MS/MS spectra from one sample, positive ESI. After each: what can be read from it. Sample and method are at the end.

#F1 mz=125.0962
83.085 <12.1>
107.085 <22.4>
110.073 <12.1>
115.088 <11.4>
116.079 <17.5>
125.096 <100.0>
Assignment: Ion formula C8H13O+; adduct and structure open. May be an in-source fragment. Retention 3.4 min.
Peaks: 83.085 C6H11+ (loss of C2H2O) | 107.085 C8H11+ (loss of H2O) | 125.096 precursor

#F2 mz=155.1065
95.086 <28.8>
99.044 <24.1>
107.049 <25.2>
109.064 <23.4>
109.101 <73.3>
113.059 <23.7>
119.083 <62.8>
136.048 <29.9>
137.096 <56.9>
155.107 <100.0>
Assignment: Ion formula C9H15O2+; adduct and structure open. May be an in-source fragment. Retention 3.5 min.
Peaks: 95.086 C7H11+ (loss of C2H4O2) | 99.044 C5H7O2+ (loss of C4H8) | 107.049 C7H7O+ (loss of C2H8O) | 109.064 C7H9O+ (loss of C2H6O) | 109.101 C8H13+ (loss of CH2O2) | 113.059 C6H9O2+ (loss of C3H6) | 137.096 C9H13O+ (loss of H2O) | 155.107 precursor

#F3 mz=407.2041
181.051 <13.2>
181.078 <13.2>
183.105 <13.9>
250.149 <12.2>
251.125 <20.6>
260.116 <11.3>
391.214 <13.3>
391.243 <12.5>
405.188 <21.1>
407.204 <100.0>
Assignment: Unknown. Retention 3.7 min.

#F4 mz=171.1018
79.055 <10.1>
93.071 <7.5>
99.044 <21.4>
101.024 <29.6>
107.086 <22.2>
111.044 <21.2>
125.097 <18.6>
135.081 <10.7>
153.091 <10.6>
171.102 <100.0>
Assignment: Ion formula C9H15O3+; adduct and structure open. Retention 4.3 min.
Peaks: 93.071 C7H9+ (loss of C2H6O3) | 99.044 C5H7O2+ (loss of C4H8O) | 101.024 C4H5O3+ (loss of C5H10) | 107.086 C8H11+ (loss of CH2O2 + H2O) | 111.044 C6H7O2+ (loss of C3H8O) | 125.097 C8H13O+ (loss of CH2O2) | 135.081 C9H11O+ (loss of 2 H2O) | 153.091 C9H13O2+ (loss of H2O) | 171.102 precursor

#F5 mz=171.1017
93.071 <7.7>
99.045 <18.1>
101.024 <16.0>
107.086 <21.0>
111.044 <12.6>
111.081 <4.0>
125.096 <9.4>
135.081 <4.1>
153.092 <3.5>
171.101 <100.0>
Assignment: Ion formula C9H15O3+; adduct and structure open. Retention 4.3 min.
Peaks: 93.071 C7H9+ (loss of C2H6O3) | 99.045 C5H7O2+ (loss of C4H8O) | 101.024 C4H5O3+ (loss of C5H10) | 107.086 C8H11+ (loss of CH2O2 + H2O) | 111.044 C6H7O2+ (loss of C3H8O) | 111.081 C7H11O+ (loss of C2H4O2) | 125.096 C8H13O+ (loss of CH2O2) | 135.081 C9H11O+ (loss of 2 H2O) | 153.092 C9H13O2+ (loss of H2O) | 171.101 precursor

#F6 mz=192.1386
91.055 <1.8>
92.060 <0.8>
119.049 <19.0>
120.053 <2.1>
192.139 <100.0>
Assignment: Ion formula C12H18NO+; adduct and structure open. Class: Benzene and substituted derivatives. Retention 4.4 min.
Peaks: 91.055 C7H7+ | 119.049 C8H7O+ (loss of C4H11N) | 192.139 precursor

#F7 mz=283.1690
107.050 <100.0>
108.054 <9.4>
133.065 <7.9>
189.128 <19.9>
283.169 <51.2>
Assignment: Ion formula C19H23O2+; adduct and structure open. Retention 4.5 min.
Ranked candidates for C19H24O3 [M+H-H2O]+: Centrolobol, Oc1ccc(CCCCC(O)CCc2ccc(O)cc2)cc1: 10% | none of these: 90%
Peaks: 107.050 C7H7O+ | 133.065 C9H9O+ | 189.128 C13H17O+ (loss of C6H6O) | 283.169 precursor

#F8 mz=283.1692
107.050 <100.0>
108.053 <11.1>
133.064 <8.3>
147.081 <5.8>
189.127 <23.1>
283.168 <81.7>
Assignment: Ion formula C19H23O2+; adduct and structure open. Retention 4.6 min.
Ranked candidates for C19H24O3 [M+H-H2O]+: Centrolobol, Oc1ccc(CCCCC(O)CCc2ccc(O)cc2)cc1: 10% | none of these: 90%
Peaks: 107.050 C7H7O+ | 133.064 C9H9O+ | 147.081 C10H11O+ | 189.127 C13H17O+ (loss of C6H6O) | 283.168 precursor

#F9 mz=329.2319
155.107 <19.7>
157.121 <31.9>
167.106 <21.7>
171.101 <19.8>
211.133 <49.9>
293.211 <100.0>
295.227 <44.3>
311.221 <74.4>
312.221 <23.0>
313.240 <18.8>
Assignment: Likely formula C18H32O5 ([M+H]+, ion C18H33O5+). Retention 4.7 min.
Peaks: 155.107 C9H15O2+ | 167.106 C10H15O2+ | 171.101 C9H15O3+ | 211.133 C12H19O3+ | 293.211 C18H29O3+ (loss of 2 H2O) | 311.221 C18H31O4+ (loss of H2O)

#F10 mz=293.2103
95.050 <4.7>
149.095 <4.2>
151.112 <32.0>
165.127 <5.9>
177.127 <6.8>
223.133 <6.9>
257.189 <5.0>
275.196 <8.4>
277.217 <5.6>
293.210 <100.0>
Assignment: Ion formula C18H29O3+; adduct and structure open. Retention 5.9 min.
Peaks: 95.050 C6H7O+ | 151.112 C10H15O+ | 165.127 C11H17O+ | 177.127 C12H17O+ | 223.133 C13H19O3+ (loss of C5H10) | 257.189 C18H25O+ (loss of 2 H2O) | 293.210 precursor

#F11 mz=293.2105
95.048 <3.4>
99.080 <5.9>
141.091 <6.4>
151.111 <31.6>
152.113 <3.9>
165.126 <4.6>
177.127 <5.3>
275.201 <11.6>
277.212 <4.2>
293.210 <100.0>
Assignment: Ion formula C18H29O3+; adduct and structure open. Retention 5.9 min.
Peaks: 95.048 C6H7O+ | 99.080 C6H11O+ | 141.091 C8H13O2+ | 151.111 C10H15O+ | 177.127 C12H17O+ | 275.201 C18H27O2+ (loss of H2O) | 293.210 precursor

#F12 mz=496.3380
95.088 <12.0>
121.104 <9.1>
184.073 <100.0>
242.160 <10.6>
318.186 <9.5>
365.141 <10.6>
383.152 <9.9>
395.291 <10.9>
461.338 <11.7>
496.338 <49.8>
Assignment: [M+H]+ of LPC 16:0, C24H50NO7P (rule-based lipid annotation). Retention 6.0 min.
Peaks: 184.073 C5H15NO4P+ | 395.291 C20H44O5P+ | 496.338 precursor

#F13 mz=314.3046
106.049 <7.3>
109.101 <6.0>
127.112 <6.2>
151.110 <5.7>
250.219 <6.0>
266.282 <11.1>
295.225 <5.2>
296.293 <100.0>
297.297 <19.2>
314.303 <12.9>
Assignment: Likely formula C19H39NO2 ([M+H]+, ion C19H40NO2+). Retention 6.0 min.
Peaks: 109.101 C8H13+ | 127.112 C8H15O+ | 296.293 C19H38NO+ (loss of H2O) | 314.303 precursor

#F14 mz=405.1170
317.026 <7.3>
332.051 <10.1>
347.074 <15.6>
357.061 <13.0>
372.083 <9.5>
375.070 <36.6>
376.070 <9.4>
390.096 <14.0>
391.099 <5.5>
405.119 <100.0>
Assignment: Likely formula C20H20O9 ([M+H]+, ion C20H21O9+). Retention 6.1 min.
Peaks: 332.051 C16H12O8+• | 347.074 C17H15O8+ (loss of C3H6O) | 357.061 C18H13O8+ (loss of C2H8O) | 372.083 C19H16O8+• | 375.070 C18H15O9+ (loss of C2H6) | 390.096 C19H18O9+• | 405.119 precursor

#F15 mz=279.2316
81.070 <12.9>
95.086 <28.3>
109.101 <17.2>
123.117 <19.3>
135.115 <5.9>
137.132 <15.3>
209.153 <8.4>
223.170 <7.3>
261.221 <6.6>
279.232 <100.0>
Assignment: Ion formula C18H31O2+; adduct and structure open. Class: Fatty Acyls. Retention 6.1 min.
Peaks: 81.070 C6H9+ | 95.086 C7H11+ | 109.101 C8H13+ | 123.117 C9H15+ | 137.132 C10H17+ | 209.153 C13H21O2+ (loss of C5H10) | 223.170 C14H23O2+ (loss of C4H8) | 261.221 C18H29O+ (loss of H2O) | 279.232 precursor

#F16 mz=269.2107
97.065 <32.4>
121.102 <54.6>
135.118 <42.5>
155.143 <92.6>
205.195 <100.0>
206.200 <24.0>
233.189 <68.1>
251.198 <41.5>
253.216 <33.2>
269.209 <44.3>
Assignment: Ion formula C16H29O3+; adduct and structure open. Retention 6.2 min.
Peaks: 97.065 C6H9O+ | 121.102 C9H13+ | 135.118 C10H15+ | 155.143 C10H19O+ | 205.195 C15H25+ (loss of CH2O2 + H2O) | 233.189 C16H25O+ (loss of 2 H2O) | 269.209 precursor

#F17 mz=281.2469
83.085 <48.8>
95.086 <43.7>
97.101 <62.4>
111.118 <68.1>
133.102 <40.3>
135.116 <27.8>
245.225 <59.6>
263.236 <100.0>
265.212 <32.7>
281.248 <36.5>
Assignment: Ion formula C18H33O2+; adduct and structure open. Class: Fatty Acyls. Retention 6.3 min.
Peaks: 83.085 C6H11+ | 95.086 C7H11+ | 97.101 C7H13+ | 111.118 C8H15+ | 133.102 C10H13+ | 135.116 C10H15+ | 245.225 C18H29+ (loss of 2 H2O) | 263.236 C18H31O+ (loss of H2O) | 281.248 precursor

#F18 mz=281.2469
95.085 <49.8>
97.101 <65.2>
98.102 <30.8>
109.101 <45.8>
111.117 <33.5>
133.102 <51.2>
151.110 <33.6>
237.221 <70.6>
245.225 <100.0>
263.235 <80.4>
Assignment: Ion formula C18H33O2+; adduct and structure open. Retention 6.3 min.
Peaks: 95.085 C7H11+ | 97.101 C7H13+ | 109.101 C8H13+ | 111.117 C8H15+ | 133.102 C10H13+ | 237.221 C16H29O+ (loss of C2H4O) | 245.225 C18H29+ (loss of 2 H2O) | 263.235 C18H31O+ (loss of H2O)

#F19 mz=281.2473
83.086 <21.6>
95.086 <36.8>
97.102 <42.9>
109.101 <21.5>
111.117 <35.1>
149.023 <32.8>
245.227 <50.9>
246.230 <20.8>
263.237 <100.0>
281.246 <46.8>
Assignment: Ion formula C18H33O2+; adduct and structure open. Class: Fatty Acyls. Retention 6.5 min.
Peaks: 83.086 C6H11+ | 95.086 C7H11+ | 97.102 C7H13+ | 109.101 C8H13+ | 111.117 C8H15+ | 245.227 C18H29+ (loss of 2 H2O) | 263.237 C18H31O+ (loss of H2O) | 281.246 precursor

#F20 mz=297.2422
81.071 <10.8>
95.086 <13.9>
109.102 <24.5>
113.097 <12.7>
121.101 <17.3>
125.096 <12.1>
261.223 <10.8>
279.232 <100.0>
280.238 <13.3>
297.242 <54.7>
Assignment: Ion formula C18H33O3+; adduct and structure open. Retention 6.5 min.
Peaks: 81.071 C6H9+ | 95.086 C7H11+ | 109.102 C8H13+ | 113.097 C7H13O+ | 121.101 C9H13+ | 125.096 C8H13O+ | 279.232 C18H31O2+ (loss of H2O)

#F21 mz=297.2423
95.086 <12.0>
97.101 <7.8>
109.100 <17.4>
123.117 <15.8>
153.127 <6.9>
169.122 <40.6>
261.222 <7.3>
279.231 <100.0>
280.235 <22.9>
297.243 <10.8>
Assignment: Ion formula C18H33O3+; adduct and structure open. Retention 6.6 min.
Peaks: 95.086 C7H11+ | 97.101 C7H13+ | 109.100 C8H13+ | 123.117 C9H15+ | 153.127 C10H17O+ | 169.122 C10H17O2+ | 261.222 C18H29O+ (loss of 2 H2O) | 279.231 C18H31O2+ (loss of H2O) | 297.243 precursor

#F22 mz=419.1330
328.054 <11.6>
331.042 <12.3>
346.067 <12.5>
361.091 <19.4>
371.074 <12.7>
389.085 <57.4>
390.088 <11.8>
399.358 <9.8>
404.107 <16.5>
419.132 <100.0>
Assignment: Likely formula C21H22O9 ([M+H]+, ion C21H23O9+). Class: Flavonoids. Retention 6.8 min.
Peaks: 346.067 C17H14O8+• | 361.091 C18H17O8+ (loss of C3H6O) | 371.074 C19H15O8+ (loss of C2H8O) | 389.085 C19H17O9+ (loss of C2H6) | 404.107 C20H20O9+• | 419.132 precursor

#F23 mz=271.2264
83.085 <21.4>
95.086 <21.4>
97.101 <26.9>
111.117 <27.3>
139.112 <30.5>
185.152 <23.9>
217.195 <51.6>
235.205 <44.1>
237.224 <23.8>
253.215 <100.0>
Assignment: Ion formula C16H31O3+; adduct and structure open. Retention 6.9 min.
Peaks: 83.085 C6H11+ | 95.086 C7H11+ | 97.101 C7H13+ | 111.117 C8H15+ | 139.112 C9H15O+ | 185.152 C11H21O2+ (loss of C5H10O) | 217.195 C16H25+ (loss of 3 H2O) | 235.205 C16H27O+ (loss of 2 H2O) | 253.215 C16H29O2+ (loss of H2O)

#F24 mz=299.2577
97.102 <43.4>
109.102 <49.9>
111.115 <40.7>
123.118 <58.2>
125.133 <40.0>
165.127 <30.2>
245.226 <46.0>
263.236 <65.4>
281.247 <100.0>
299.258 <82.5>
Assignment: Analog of FA 18:2; mass difference +18.0106, +H2O. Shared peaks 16, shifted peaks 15. Ion formula C18H35O3+. Treat the relationship as a lead only. Retention 7.0 min.
Peaks: 109.102 C8H13+ | 123.118 C9H15+ | 125.133 C9H17+ | 245.226 C18H29+ (loss of 3 H2O) | 263.236 C18H31O+ (loss of 2 H2O) | 281.247 C18H33O2+ (loss of H2O) | 299.258 precursor

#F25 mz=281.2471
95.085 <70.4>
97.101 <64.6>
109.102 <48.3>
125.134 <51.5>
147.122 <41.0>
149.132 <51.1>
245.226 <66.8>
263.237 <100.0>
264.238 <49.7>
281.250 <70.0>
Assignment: Ion formula C18H33O2+; adduct and structure open. Retention 7.0 min.
Peaks: 95.085 C7H11+ | 97.101 C7H13+ | 109.102 C8H13+ | 149.132 C11H17+ | 245.226 C18H29+ (loss of 2 H2O) | 263.237 C18H31O+ (loss of H2O) | 281.250 precursor

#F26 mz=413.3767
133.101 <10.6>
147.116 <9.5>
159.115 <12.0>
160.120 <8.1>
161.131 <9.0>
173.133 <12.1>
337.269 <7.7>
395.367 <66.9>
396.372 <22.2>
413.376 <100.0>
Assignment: Ion formula C29H49O+; adduct and structure open. Class: Steroids and steroid derivatives. Retention 7.1 min.
Ranked candidates for C29H48O [M+H]+: C=C(C)C(CC)CCC(C)C1CCC2C3CC=C4CCCC(O)C4(C)C3CCC12C: 8% | CC(C)CCCC(C)C1C(O)CC2C3CC=C4C(C)(C)C=CCC4(C)C3CCC21C: 7% | none of these: 85%
Peaks: 133.101 C10H13+ | 147.116 C11H15+ | 173.133 C13H17+ | 395.367 C29H47+ (loss of H2O) | 413.376 precursor

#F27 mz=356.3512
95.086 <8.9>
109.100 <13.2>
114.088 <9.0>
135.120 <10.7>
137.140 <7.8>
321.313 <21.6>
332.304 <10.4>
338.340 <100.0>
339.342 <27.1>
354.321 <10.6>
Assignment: Ion formula C22H46NO2+; adduct and structure open. Retention 7.4 min.
Peaks: 95.086 C7H11+ | 109.100 C8H13+ | 321.313 C22H41O+ (loss of H2O + NH3) | 338.340 C22H44NO+ (loss of H2O)

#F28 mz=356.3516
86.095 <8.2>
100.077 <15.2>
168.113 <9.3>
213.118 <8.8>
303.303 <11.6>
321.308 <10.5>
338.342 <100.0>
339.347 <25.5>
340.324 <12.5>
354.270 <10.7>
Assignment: Ion formula C22H46NO2+; adduct and structure open. Retention 7.4 min.
Peaks: 303.303 C22H39+ (loss of 2 H2O + NH3) | 338.342 C22H44NO+ (loss of H2O)

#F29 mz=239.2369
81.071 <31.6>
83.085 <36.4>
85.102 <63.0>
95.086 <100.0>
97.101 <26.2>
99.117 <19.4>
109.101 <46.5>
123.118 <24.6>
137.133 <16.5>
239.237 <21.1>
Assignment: Ion formula C16H31O+; adduct and structure open. Class: Fatty Acyls. Retention 7.9 min.
Peaks: 81.071 C6H9+ | 83.085 C6H11+ | 85.102 C6H13+ | 95.086 C7H11+ | 97.101 C7H13+ | 99.117 C7H15+ | 109.101 C8H13+ | 137.133 C10H17+ | 239.237 precursor

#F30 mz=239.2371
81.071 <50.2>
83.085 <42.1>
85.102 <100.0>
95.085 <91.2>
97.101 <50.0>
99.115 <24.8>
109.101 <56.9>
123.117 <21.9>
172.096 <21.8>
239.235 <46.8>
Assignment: Ion formula C16H31O+; adduct and structure open. Class: Fatty Acyls. Retention 7.9 min.
Peaks: 81.071 C6H9+ | 83.085 C6H11+ | 85.102 C6H13+ | 95.085 C7H11+ | 97.101 C7H13+ | 109.101 C8H13+ | 123.117 C9H15+ | 239.235 precursor

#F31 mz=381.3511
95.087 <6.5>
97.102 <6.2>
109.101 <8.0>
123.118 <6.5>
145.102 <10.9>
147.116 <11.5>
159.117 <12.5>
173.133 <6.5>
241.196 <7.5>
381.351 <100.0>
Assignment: Ion formula C28H45+; adduct and structure open. Class: Steroids and steroid derivatives. Retention 8.4 min.
Peaks: 97.102 C7H13+ | 109.101 C8H13+ | 145.102 C11H13+ | 147.116 C11H15+ | 159.117 C12H15+ | 173.133 C13H17+ | 241.196 C18H25+ | 381.351 precursor

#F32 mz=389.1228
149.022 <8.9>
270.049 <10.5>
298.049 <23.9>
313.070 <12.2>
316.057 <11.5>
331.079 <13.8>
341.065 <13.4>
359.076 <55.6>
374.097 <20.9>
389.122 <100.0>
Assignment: Likely formula C20H20O8 ([M+H]+, ion C20H21O8+). Class: Flavonoids. Retention 8.9 min.
Peaks: 149.022 C8H5O3+ | 298.049 C16H10O6+• | 313.070 C17H13O6+ (loss of C3H8O2) | 316.057 C16H12O7+• | 331.079 C17H15O7+ (loss of C3H6O) | 341.065 C18H13O7+ (loss of C2H8O) | 359.076 C18H15O8+ (loss of C2H6) | 374.097 C19H18O8+• | 389.122 precursor

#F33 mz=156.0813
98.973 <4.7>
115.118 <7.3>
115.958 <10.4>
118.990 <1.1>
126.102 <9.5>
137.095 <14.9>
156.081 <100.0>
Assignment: No confident match or formula. Retention 9.3 min.

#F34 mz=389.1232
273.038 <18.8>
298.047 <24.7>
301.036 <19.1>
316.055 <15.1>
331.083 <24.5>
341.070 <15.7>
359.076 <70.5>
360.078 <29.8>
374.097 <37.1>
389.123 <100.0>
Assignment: Likely formula C20H20O8 ([M+H]+, ion C20H21O8+). Retention 9.5 min.
Ranked candidates for C20H20O8 [M+H]+: Myricetin 3,7,3',4',5'-O-Methylether, COc1cc(O)c2c(=O)c(OC)c(-c3cc(OC)c(OC)c(OC)c3)oc2c1: 9% | 4'-hydroxy-3',5,6,7,8-pentamethoxyflavone, COc1cc(-c2cc(=O)c3c(OC)c(OC)c(OC)c(OC)c3o2)ccc1O: 4% | 5-Hydroxyauranetin, COc1ccc(-c2oc3c(OC)c(OC)c(OC)c(O)c3c(=O)c2OC)cc1: 3% | none of these: 84%
Peaks: 273.038 C14H9O6+ | 298.047 C16H10O6+• | 301.036 C15H9O7+ (loss of C5H12O) | 331.083 C17H15O7+ (loss of C3H6O) | 359.076 C18H15O8+ (loss of C2H6) | 374.097 C19H18O8+• | 389.123 precursor

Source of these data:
Sample origin: Homo sapiens
MS platform: maXis
Study design: MS/MS data were collected from the skin of people living in towns and from surfaces in their homes (walls and floors of living room, bedroom, kitchen and bathroom). The study looks at how urbanization and house features shape the chemistry of skin and the built environment.
Sample metadata: material: skin of right hand
Study: Amazon urbanization skin and environmental samples
Repository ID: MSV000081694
